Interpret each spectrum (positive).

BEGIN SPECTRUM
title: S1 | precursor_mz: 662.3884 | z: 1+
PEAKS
70.065 (32) = C4H8N+
86.096 (21) = C5H12N+
126.055 (4) = C6H8NO2+
129.102 (5) = C6H13N2O+
147.112 (7) = C6H15N2O2+
181.098 (6) = C9H13N2O2+
183.149 (4) = C10H19N2O+
195.112 (5) = C10H15N2O2+
209.091 (8) = C10H13N2O3+
213.123 (5) = C10H17N2O3+
226.154 (7) = C11H20N3O2+
244.165 (57) = C11H22N3O3+
245.168 (6)
294.182 (5) = C15H24N3O3+
323.207 (6)
341.218 (55)
342.222 (10)
662.385 (100) = precursor
END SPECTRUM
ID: Ion formula C32H52N7O8+; adduct and structure open. Retention 3.2 min.

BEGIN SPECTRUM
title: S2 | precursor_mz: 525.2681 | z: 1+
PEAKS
70.065 (33) = C4H8N+
86.096 (13) = C5H12N+
110.071 (5) = C5H8N3+
116.071 (5) = C5H10NO2+
130.050 (8) = C5H8NO3+
147.076 (22) = C5H11N2O3+
213.122 (13) = C8H15N5O2+•
227.101 (8)
244.129 (100) = C10H18N3O4+
245.132 (11)
525.267 (16) = precursor
END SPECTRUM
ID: Ion formula C23H37N6O8+; adduct and structure open. Class: Polypeptides. Retention 3.2 min.

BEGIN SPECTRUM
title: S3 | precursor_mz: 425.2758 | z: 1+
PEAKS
70.065 (71) = C4H8N+
86.096 (23) = C5H12N+
98.060 (15) = C5H8NO+
126.055 (13) = C6H8NO2+
183.149 (25) = C10H19N2O+
195.113 (11) = C10H15N2O2+
211.144 (66) = C11H19N2O2+
212.147 (15)
215.138 (100) = C10H19N2O3+
216.141 (13)
296.046 (17)
298.042 (9)
312.040 (21)
312.191 (67) = C15H26N3O4+ loss of C6H11NO
313.196 (9)
314.038 (7)
353.066 (7)
425.275 (84) = precursor
END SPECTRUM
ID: Ion C21H37N4O5+, likely [M+H]+ of C21H36N4O5; structure open. Retention 3.2 min.
Structure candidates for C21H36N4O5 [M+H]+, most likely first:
- CCC(C)C(N)C(=O)N1CCCC1C(=O)N1CCCC1C(=O)NC(C(=O)O)C(C)C (in silico): 0.07
- CC(C)CC(N)C(=O)N1CCCC1C(=O)N1CCCC1C(=O)NC(C(=O)O)C(C)C (in silico): 0.06
- other: 0.87

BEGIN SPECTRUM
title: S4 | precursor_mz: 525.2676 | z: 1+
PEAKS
70.065 (31) = C4H8N+
86.096 (12) = C5H12N+
110.072 (8) = C5H8N3+
115.086 (4)
116.071 (4) = C5H10NO2+
130.050 (7) = C5H8NO3+
147.076 (26) = C5H11N2O3+
213.123 (10) = C10H17N2O3+
227.101 (6)
244.128 (100) = C10H18N3O4+
245.133 (6)
525.265 (17) = precursor
END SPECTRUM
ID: Ion formula C23H37N6O8+; adduct and structure open. Class: Polypeptides. Retention 3.2 min.

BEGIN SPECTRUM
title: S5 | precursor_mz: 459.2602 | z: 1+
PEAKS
70.065 (92) = C4H8N+
71.069 (4)
72.081 (12) = C4H10N+
98.060 (21) = C5H8NO+
120.081 (3)
126.055 (13) = C6H8NO2+
166.086 (3)
167.118 (3)
169.133 (29) = C9H17N2O+
170.136 (3)
195.113 (3)
197.128 (60) = C10H17N2O2+
198.132 (6)
263.139 (100) = C14H19N2O3+ loss of C10H16N2O2
264.142 (13)
360.191 (59) = C19H26N3O4+ loss of C5H9NO
361.194 (12)
459.259 (82) = precursor
END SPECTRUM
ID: Ion C24H35N4O5+, likely [M+H]+ of C24H34N4O5; structure open. Retention 3.2 min.
Structure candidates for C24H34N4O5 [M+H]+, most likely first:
- CC(C)C(N)C(=O)N1CCCC1C(=O)N1CCCC1C(=O)NC(Cc1ccccc1)C(=O)O (in silico): 0.22
- other: 0.78

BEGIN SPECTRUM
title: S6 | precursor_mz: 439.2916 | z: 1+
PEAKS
70.065 (67) = C4H8N+
86.097 (23) = C5H12N+
98.060 (17) = C5H8NO+
115.087 (7) = C5H11N2O+
126.055 (12) = C6H8NO2+
143.081 (6) = C6H11N2O2+
183.149 (22) = C10H19N2O+
211.144 (61) = C11H19N2O2+
212.147 (6)
229.154 (100) = C11H21N2O3+
230.158 (11)
296.045 (27)
298.042 (18)
326.207 (73) = C16H28N3O4+ loss of C6H11NO
327.210 (11)
367.082 (8)
369.079 (5)
439.291 (90) = precursor
END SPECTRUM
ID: Ion C22H39N4O5+, likely [M+H]+ of C22H38N4O5; structure open. Class: Polypeptides. Retention 3.2 min.
Structure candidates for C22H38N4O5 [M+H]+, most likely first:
- CCC(C)C(N)C(=O)N1CCCC1C(=O)N1CCCC1C(=O)NC(C(=O)O)C(C)CC (in silico): 0.04
- CC(C)CC(N)C(=O)N1CCCC1C(=O)N1CCCC1C(=O)NC(CC(C)C)C(=O)O: 0.04
- CCC(C)C(NC(=O)C1CCCN1C(=O)C1CCCN1C(=O)C(N)CC(C)C)C(=O)O (in silico): 0.03
- other: 0.89

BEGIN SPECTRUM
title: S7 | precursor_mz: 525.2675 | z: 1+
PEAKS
70.065 (29) = C4H8N+
86.097 (9) = C5H12N+
110.071 (4)
130.050 (6) = C5H8NO3+
147.076 (24) = C5H11N2O3+
213.123 (8) = C10H17N2O3+
227.102 (5) = C10H15N2O4+
244.129 (100) = C10H18N3O4+
245.131 (8)
525.265 (13) = precursor
END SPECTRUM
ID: Ion formula C23H37N6O8+; adduct and structure open. Class: Polypeptides. Retention 3.3 min.

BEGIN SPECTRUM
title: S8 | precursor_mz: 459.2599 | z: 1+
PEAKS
70.065 (92) = C4H8N+
71.068 (4)
72.081 (11) = C4H10N+
98.060 (21) = C5H8NO+
126.055 (15) = C6H8NO2+
166.086 (2)
167.118 (3)
169.133 (28) = C9H17N2O+
170.136 (2)
195.113 (3)
197.128 (62) = C10H17N2O2+
198.132 (6)
263.139 (100) = C14H19N2O3+ loss of C10H16N2O2
264.142 (13)
294.181 (2)
360.191 (59) = C19H26N3O4+ loss of C5H9NO
361.194 (12)
459.259 (83) = precursor
END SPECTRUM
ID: Ion C24H35N4O5+, likely [M+H]+ of C24H34N4O5; structure open. Class: Polypeptides. Retention 3.3 min.
Structure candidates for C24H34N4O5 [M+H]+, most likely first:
- CC(C)C(N)C(=O)N1CCCC1C(=O)N1CCCC1C(=O)NC(Cc1ccccc1)C(=O)O (in silico): 0.22
- other: 0.78

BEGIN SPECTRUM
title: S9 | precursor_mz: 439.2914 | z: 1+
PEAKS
70.065 (73) = C4H8N+
86.097 (24) = C5H12N+
98.060 (18) = C5H8NO+
115.087 (7) = C5H11N2O+
126.055 (12) = C6H8NO2+
143.081 (6) = C6H11N2O2+
183.149 (22) = C10H19N2O+
211.144 (59) = C11H19N2O2+
212.147 (6)
229.154 (100) = C11H21N2O3+
230.158 (11)
296.045 (27)
298.042 (17)
326.207 (70) = C16H28N3O4+ loss of C6H11NO
327.211 (11)
367.082 (9)
369.079 (5)
439.290 (94) = precursor
END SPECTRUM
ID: Ion C22H39N4O5+, likely [M+H]+ of C22H38N4O5; structure open. Class: Polypeptides. Retention 3.3 min.
Structure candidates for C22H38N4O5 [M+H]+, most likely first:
- CCC(C)C(N)C(=O)N1CCCC1C(=O)N1CCCC1C(=O)NC(C(=O)O)C(C)CC (in silico): 0.04
- CC(C)CC(N)C(=O)N1CCCC1C(=O)N1CCCC1C(=O)NC(CC(C)C)C(=O)O: 0.04
- CCC(C)C(NC(=O)C1CCCN1C(=O)C1CCCN1C(=O)C(N)CC(C)C)C(=O)O (in silico): 0.03
- other: 0.89

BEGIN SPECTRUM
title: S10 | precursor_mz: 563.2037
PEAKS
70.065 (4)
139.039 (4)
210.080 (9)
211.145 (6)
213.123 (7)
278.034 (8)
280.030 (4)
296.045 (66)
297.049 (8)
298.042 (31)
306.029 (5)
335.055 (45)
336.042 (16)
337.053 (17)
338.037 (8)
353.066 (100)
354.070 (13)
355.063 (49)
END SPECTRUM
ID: Not annotated. Retention 3.3 min.

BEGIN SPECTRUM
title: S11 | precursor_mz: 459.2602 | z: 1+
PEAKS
70.065 (95) = C4H8N+
71.069 (5)
72.081 (13) = C4H10N+
98.060 (20) = C5H8NO+
120.081 (3)
126.055 (14) = C6H8NO2+
167.118 (3)
169.134 (31) = C9H17N2O+
170.136 (3)
195.113 (3)
197.128 (65) = C10H17N2O2+
198.131 (6)
247.111 (2)
263.139 (100) = C14H19N2O3+ loss of C10H16N2O2
264.143 (14)
360.191 (64) = C19H26N3O4+ loss of C5H9NO
361.195 (13)
459.260 (89) = precursor
END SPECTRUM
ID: Ion C24H35N4O5+, likely [M+H]+ of C24H34N4O5; structure open. Class: Polypeptides. Retention 3.3 min.
Structure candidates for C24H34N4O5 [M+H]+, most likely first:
- CC(C)C(N)C(=O)N1CCCC1C(=O)N1CCCC1C(=O)NC(Cc1ccccc1)C(=O)O (in silico): 0.22
- other: 0.78

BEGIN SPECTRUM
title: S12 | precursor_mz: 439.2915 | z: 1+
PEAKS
70.065 (66) = C4H8N+
86.097 (22) = C5H12N+
98.060 (17) = C5H8NO+
115.087 (7) = C5H11N2O+
126.055 (12) = C6H8NO2+
143.081 (5) = C6H11N2O2+
183.149 (22) = C10H19N2O+
211.144 (60) = C11H19N2O2+
212.147 (7)
229.155 (100) = C11H21N2O3+
230.158 (12)
296.045 (26)
298.042 (17)
326.207 (71) = C16H28N3O4+ loss of C6H11NO
327.211 (11)
367.083 (8)
369.080 (5)
439.292 (94) = precursor
END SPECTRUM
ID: Ion C22H39N4O5+, likely [M+H]+ of C22H38N4O5; structure open. Retention 3.3 min.
Structure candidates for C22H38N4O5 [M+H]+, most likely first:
- CCC(C)C(N)C(=O)N1CCCC1C(=O)N1CCCC1C(=O)NC(C(=O)O)C(C)CC (in silico): 0.04
- CC(C)CC(N)C(=O)N1CCCC1C(=O)N1CCCC1C(=O)NC(CC(C)C)C(=O)O: 0.04
- CCC(C)C(NC(=O)C1CCCN1C(=O)C1CCCN1C(=O)C(N)CC(C)C)C(=O)O (in silico): 0.03
- other: 0.89

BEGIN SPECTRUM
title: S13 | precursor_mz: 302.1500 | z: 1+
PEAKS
70.065 (9)
114.055 (11)
116.071 (13)
125.071 (4)
130.065 (14)
132.081 (36) = C9H10N+ loss of C7H10N2O3
133.084 (3)
142.065 (9)
144.081 (9) = C10H10N+ loss of C6H10N2O3
159.092 (100) = C10H11N2+ loss of C6H9NO3
160.095 (10)
170.060 (16) = C11H8NO+ loss of C5H12N2O2
171.075 (5)
211.088 (4)
283.108 (6)
285.123 (58) = C16H17N2O3+ loss of NH3
286.127 (11)
302.150 (22) = precursor
END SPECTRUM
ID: Level 3: C16H19N3O3 | [M+H]+ | trp-pro or isomer | NC(Cc1c[nH]c2ccccc12)C(=O)N1CCCC1C(=O)O. (Organic acids and derivatives > Carboxylic acids and derivatives). Retention 3.3 min.

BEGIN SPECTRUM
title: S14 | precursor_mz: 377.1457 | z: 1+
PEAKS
70.066 (8) = C4H8N+
84.080 (4) = C5H10N+
86.096 (5) = C5H12N+
116.071 (17) = C5H10NO2+
120.080 (10) = C8H10N+
136.076 (8) = C8H10NO+
172.087 (18) = C10H10N3+
198.066 (11) = C11H8N3O+ loss of C6H13NO5
200.082 (7) = C11H10N3O+ loss of C6H11NO5
216.076 (5) = C11H10N3O2+ loss of C6H11NO4
243.088 (60) = C12H11N4O2+ loss of C5H10O4
244.090 (7)
377.146 (100) = precursor
END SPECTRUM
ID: Best structure, with high confidence: Riboflavin, Cc1cc2nc3c(=O)[nH]c(=O)nc-3n(CC(O)C(O)C(O)CO)c2cc1C (C17H20N4O6, [M+H]+). Class: Pteridines and derivatives. Retention 3.3 min.
Structure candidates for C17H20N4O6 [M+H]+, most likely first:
- Riboflavin, Cc1cc2nc3c(=O)[nH]c(=O)nc-3n(CC(O)C(O)C(O)CO)c2cc1C: 0.91
- other: 0.09

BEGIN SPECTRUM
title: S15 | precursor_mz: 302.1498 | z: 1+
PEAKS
70.065 (9)
114.055 (13)
116.071 (13)
125.071 (4)
130.065 (14)
132.081 (43) = C9H10N+ loss of C7H10N2O3
133.084 (4)
142.065 (8)
144.081 (9) = C10H10N+ loss of C6H10N2O3
159.092 (100) = C10H11N2+ loss of C6H9NO3
160.095 (10)
170.060 (15) = C11H8NO+ loss of C5H12N2O2
171.075 (5)
211.086 (4)
283.108 (7)
285.123 (52) = C16H17N2O3+ loss of NH3
286.127 (8)
302.150 (19) = precursor
END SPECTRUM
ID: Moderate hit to trp-pro, c12ccccc1c(CC(N)C(=O)N1CCCC1C(=O)O)c[nH]2; C16H19N3O3 as [M+H]+. The formula is firmer than the structure. (Organic acids and derivatives / Carboxylic acids and derivatives). Retention 3.3 min.

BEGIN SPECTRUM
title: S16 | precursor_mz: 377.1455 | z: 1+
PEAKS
70.066 (10) = C4H8N+
84.080 (5) = C5H10N+
116.072 (14) = C5H10NO2+
120.081 (8) = C8H10N+
136.076 (8) = C8H10NO+
172.087 (19) = C10H10N3+
198.066 (12) = C11H8N3O+ loss of C6H13NO5
200.082 (7) = C11H10N3O+ loss of C6H11NO5
216.077 (7) = C11H10N3O2+ loss of C6H11NO4
243.088 (66) = C12H11N4O2+ loss of C5H10O4
244.090 (8)
377.146 (100) = precursor
END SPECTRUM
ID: Best structure, with high confidence: Riboflavin, Cc1cc2nc3c(=O)[nH]c(=O)nc-3n(CC(O)C(O)C(O)CO)c2cc1C (C17H20N4O6, [M+H]+). Class: Pteridines and derivatives. Retention 3.3 min.
Structure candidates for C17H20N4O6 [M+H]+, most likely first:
- Riboflavin, Cc1cc2nc3c(=O)[nH]c(=O)nc-3n(CC(O)C(O)C(O)CO)c2cc1C: 0.92
- other: 0.08

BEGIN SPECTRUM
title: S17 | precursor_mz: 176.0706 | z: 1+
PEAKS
103.055 (30) = C8H7+ loss of C2H3NO2
120.045 (7) = C7H6NO+ loss of C3H4O
130.029 (4)
130.065 (46) = C9H8N+ loss of CH2O2
131.069 (6)
140.049 (7) = C10H6N+ loss of 2 H2O
158.060 (9) = C10H8NO+ loss of H2O
176.071 (100) = precursor
END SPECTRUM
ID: Ion C10H10NO2+, likely [M+H]+ of C10H9NO2; structure open. Class: Quinolines and derivatives. Retention 3.3 min.
Structure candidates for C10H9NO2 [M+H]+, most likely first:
- 4-hydroxy-3-methyl-1H-quinolin-2-one, Cc1c(O)c2ccccc2[nH]c1=O: 0.35
- 7-hydroxy-8-methyl-1H-quinolin-2-one, Cc1c(O)ccc2ccc(=O)[nH]c12: 0.03
- other: 0.62

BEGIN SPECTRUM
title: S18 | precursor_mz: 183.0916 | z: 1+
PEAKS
70.065 (1)
115.054 (23) = C9H7+ loss of C3H4N2
116.057 (2)
129.070 (1)
138.128 (2)
142.065 (6) = C10H8N+ loss of C2H3N
155.154 (1)
156.081 (1) = C11H10N+ loss of HCN
167.060 (1) = C11H7N2+ loss of CH4
168.068 (5) = C11H8N2+•
181.075 (1)
183.092 (100) = precursor
END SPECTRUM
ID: Best structure, with high confidence: Harman, Cc1nccc2c1[nH]c1ccccc12 (C12H10N2, [M+H]+). Class: Harmala alkaloids. Retention 3.3 min.
Structure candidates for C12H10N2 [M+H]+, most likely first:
- Harman, Cc1nccc2c1[nH]c1ccccc12: 0.92
- other: 0.08

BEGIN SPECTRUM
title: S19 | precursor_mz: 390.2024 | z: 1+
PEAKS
68.050 (5) = C4H6N+
70.065 (9) = C4H8N+
84.081 (7) = C5H10N+
102.092 (34) = C5H12NO+
116.071 (11) = C5H10NO2+
120.081 (34) = C8H10N+
166.088 (6)
187.123 (7) = C12H15N2+
215.118 (29) = C13H15N2O+ loss of C7H13NO4
216.122 (5)
261.124 (100) = C14H17N2O3+ loss of C6H11NO2
262.126 (14)
274.118 (5) = C14H16N3O3+ loss of C6H12O2
390.201 (20) = precursor
END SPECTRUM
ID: Ion C20H28N3O5+, likely [M+H]+ of C20H27N3O5; structure open. Class: Carboxylic acids and derivatives. Retention 3.3 min.
Structure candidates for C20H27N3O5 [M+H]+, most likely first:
- CC(CO)CC(N)C(=O)N1C=CCC1C(=O)NC(Cc1ccccc1)C(=O)O (in silico): 0.11
- other: 0.89

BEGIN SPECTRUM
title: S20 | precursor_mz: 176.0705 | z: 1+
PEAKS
103.054 (25) = C8H7+ loss of C2H3NO2
120.045 (5) = C7H6NO+ loss of C3H4O
130.029 (4)
130.065 (40) = C9H8N+ loss of CH2O2
131.069 (6)
140.050 (7) = C10H6N+ loss of 2 H2O
158.060 (10) = C10H8NO+ loss of H2O
176.071 (100) = precursor
END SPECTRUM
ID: Ion C10H10NO2+, likely [M+H]+ of C10H9NO2; structure open. Class: Quinolines and derivatives. Retention 3.3 min.
Structure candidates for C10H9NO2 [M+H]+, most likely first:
- 4-hydroxy-3-methyl-1H-quinolin-2-one, Cc1c(O)c2ccccc2[nH]c1=O: 0.35
- 7-hydroxy-8-methyl-1H-quinolin-2-one, Cc1c(O)ccc2ccc(=O)[nH]c12: 0.03
- other: 0.62

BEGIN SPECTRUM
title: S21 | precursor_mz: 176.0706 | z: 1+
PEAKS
83.014 (3) = C4H3O2+ loss of C6H7N
92.050 (3) = C6H6N+ loss of C4H4O2
103.054 (25) = C8H7+ loss of C2H3NO2
104.054 (4)
120.044 (8) = C7H6NO+ loss of C3H4O
130.029 (5)
130.065 (39) = C9H8N+ loss of CH2O2
131.068 (5)
140.049 (5) = C10H6N+ loss of 2 H2O
158.061 (11) = C10H8NO+ loss of H2O
176.070 (100) = precursor
END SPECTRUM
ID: Ion C10H10NO2+, likely [M+H]+ of C10H9NO2; structure open. Class: Quinolines and derivatives. Retention 3.4 min.
Structure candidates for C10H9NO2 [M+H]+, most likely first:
- 4-hydroxy-3-methyl-1H-quinolin-2-one, Cc1c(O)c2ccccc2[nH]c1=O: 0.35
- 7-hydroxy-8-methyl-1H-quinolin-2-one, Cc1c(O)ccc2ccc(=O)[nH]c12: 0.03
- other: 0.62

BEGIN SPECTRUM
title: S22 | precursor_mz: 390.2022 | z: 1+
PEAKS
68.050 (9) = C4H6N+
70.065 (9) = C4H8N+
84.081 (5) = C5H10N+
86.097 (4)
102.092 (33) = C5H12NO+
116.071 (7) = C5H10NO2+
120.081 (30) = C8H10N+
166.086 (6) = C9H12NO2+
187.123 (9) = C12H15N2+
215.118 (32) = C13H15N2O+ loss of C7H13NO4
216.121 (6)
261.124 (100) = C14H17N2O3+ loss of C6H11NO2
262.125 (14)
390.203 (14) = precursor
END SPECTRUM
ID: Ion C20H28N3O5+, likely [M+H]+ of C20H27N3O5; structure open. Class: Carboxylic acids and derivatives. Retention 3.4 min.
Structure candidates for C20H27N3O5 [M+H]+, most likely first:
- CC(CO)CC(N)C(=O)N1C=CCC1C(=O)NC(Cc1ccccc1)C(=O)O (in silico): 0.11
- other: 0.89

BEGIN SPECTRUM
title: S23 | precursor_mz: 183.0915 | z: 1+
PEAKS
115.054 (20) = C9H7+ loss of C3H4N2
116.058 (2)
129.070 (1)
140.050 (1)
141.057 (1)
142.065 (5) = C10H8N+ loss of C2H3N
143.069 (1)
156.080 (1) = C11H10N+ loss of HCN
167.062 (1)
168.068 (4) = C11H8N2+•
169.071 (1)
181.076 (1)
183.092 (100) = precursor
END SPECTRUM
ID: Best structure, with high confidence: Harman, Cc1nccc2c1[nH]c1ccccc12 (C12H10N2, [M+H]+). Class: Harmala alkaloids. Retention 3.4 min.
Structure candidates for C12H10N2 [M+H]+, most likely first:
- Harman, Cc1nccc2c1[nH]c1ccccc12: 0.93
- other: 0.07

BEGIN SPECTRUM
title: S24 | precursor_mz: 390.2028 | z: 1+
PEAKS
68.050 (4) = C4H6N+
70.065 (11) = C4H8N+
84.081 (5) = C5H10N+
102.092 (31) = C5H12NO+
110.072 (5) = C5H8N3+
114.055 (4)
116.071 (8) = C5H10NO2+
120.081 (25) = C8H10N+
166.086 (7) = C9H12NO2+
187.124 (8) = C12H15N2+
215.118 (33) = C13H15N2O+ loss of C7H13NO4
216.121 (5)
261.124 (100) = C14H17N2O3+ loss of C6H11NO2
262.126 (15)
390.202 (15) = precursor
END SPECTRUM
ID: Ion C20H28N3O5+, likely [M+H]+ of C20H27N3O5; structure open. Class: Carboxylic acids and derivatives. Retention 3.4 min.
Structure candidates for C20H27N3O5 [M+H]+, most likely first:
- CC(CO)CC(N)C(=O)N1C=CCC1C(=O)NC(Cc1ccccc1)C(=O)O (in silico): 0.11
- other: 0.89

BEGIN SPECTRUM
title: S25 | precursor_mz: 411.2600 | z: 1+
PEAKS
70.065 (31) = C4H8N+
83.060 (7) = C4H7N2+
98.097 (10) = C6H12N+
112.113 (12) = C7H14N+
116.071 (5) = C5H10NO2+
139.123 (32) = C8H15N2+
141.138 (7) = C8H17N2+
153.102 (57) = C8H13N2O+
154.106 (6)
167.118 (10) = C9H15N2O+
169.133 (28) = C9H17N2O+
181.097 (9) = C9H13N2O2+
195.113 (29) = C10H15N2O2+
197.128 (25) = C10H17N2O2+
215.139 (100) = C10H19N2O3+ loss of C10H16N2O2
216.142 (9)
298.177 (28) = C14H24N3O4+ loss of C6H11NO
411.260 (50) = precursor
END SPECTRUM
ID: Ion C20H35N4O5+, likely [M+H]+ of C20H34N4O5; structure open. Retention 3.4 min.

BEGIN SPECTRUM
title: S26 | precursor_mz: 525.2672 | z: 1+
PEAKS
70.065 (22) = C4H8N+
86.097 (9) = C5H12N+
115.087 (2)
130.050 (7) = C5H8NO3+
147.077 (25) = C5H11N2O3+
227.103 (7)
244.129 (100) = C10H18N3O4+
245.132 (13)
379.199 (3)
525.268 (15) = precursor
END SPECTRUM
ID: Ion formula C23H37N6O8+; adduct and structure open. Class: Polypeptides. Retention 3.4 min.

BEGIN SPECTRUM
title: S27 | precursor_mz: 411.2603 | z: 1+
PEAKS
70.065 (33) = C4H8N+
83.061 (6) = C4H7N2+
98.096 (12) = C6H12N+
112.113 (11) = C7H14N+
139.123 (29) = C8H15N2+
141.139 (11) = C8H17N2+
153.103 (62) = C8H13N2O+
154.105 (7)
167.118 (14) = C9H15N2O+
169.134 (28) = C9H17N2O+
181.098 (10) = C9H13N2O2+
195.113 (27) = C10H15N2O2+
196.116 (6)
197.128 (25) = C10H17N2O2+
215.139 (100) = C10H19N2O3+ loss of C10H16N2O2
216.141 (11)
298.176 (32) = C14H24N3O4+ loss of C6H11NO
411.260 (53) = precursor
END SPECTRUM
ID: Ion C20H35N4O5+, likely [M+H]+ of C20H34N4O5; structure open. Retention 3.4 min.

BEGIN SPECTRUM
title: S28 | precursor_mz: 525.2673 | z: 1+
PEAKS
70.065 (34) = C4H8N+
86.097 (12) = C5H12N+
110.072 (4) = C5H8N3+
130.049 (7) = C5H8NO3+
147.076 (25) = C5H11N2O3+
227.102 (4) = C10H15N2O4+
244.129 (100) = C10H18N3O4+
245.133 (12)
525.266 (14) = precursor
END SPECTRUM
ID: Ion formula C23H37N6O8+; adduct and structure open. Class: Polypeptides. Retention 3.5 min.

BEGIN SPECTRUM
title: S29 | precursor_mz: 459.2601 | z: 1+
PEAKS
70.065 (87) = C4H8N+
71.068 (4)
72.081 (11) = C4H10N+
98.060 (20) = C5H8NO+
120.081 (3)
126.055 (14) = C6H8NO2+
167.117 (3)
169.133 (28) = C9H17N2O+
195.112 (3)
197.128 (63) = C10H17N2O2+
198.131 (6)
247.111 (3)
263.138 (100) = C14H19N2O3+ loss of C10H16N2O2
264.141 (14)
360.191 (67) = C19H26N3O4+ loss of C5H9NO
361.194 (12)
457.248 (3)
459.259 (96) = precursor
END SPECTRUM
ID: Ion C24H35N4O5+, likely [M+H]+ of C24H34N4O5; structure open. Class: Polypeptides. Retention 3.5 min.
Structure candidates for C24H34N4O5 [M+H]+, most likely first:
- CC(C)C(N)C(=O)N1CCCC1C(=O)N1CCCC1C(=O)NC(Cc1ccccc1)C(=O)O (in silico): 0.22
- other: 0.78

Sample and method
Organism: Burkholderia
MS platform: impact
Medium: LB
Extract: solid-phase extraction
Time: 48 h
Strain: Burkholderia multivorans CF-1
Title: Burkholderia trimethoprim LB
Repository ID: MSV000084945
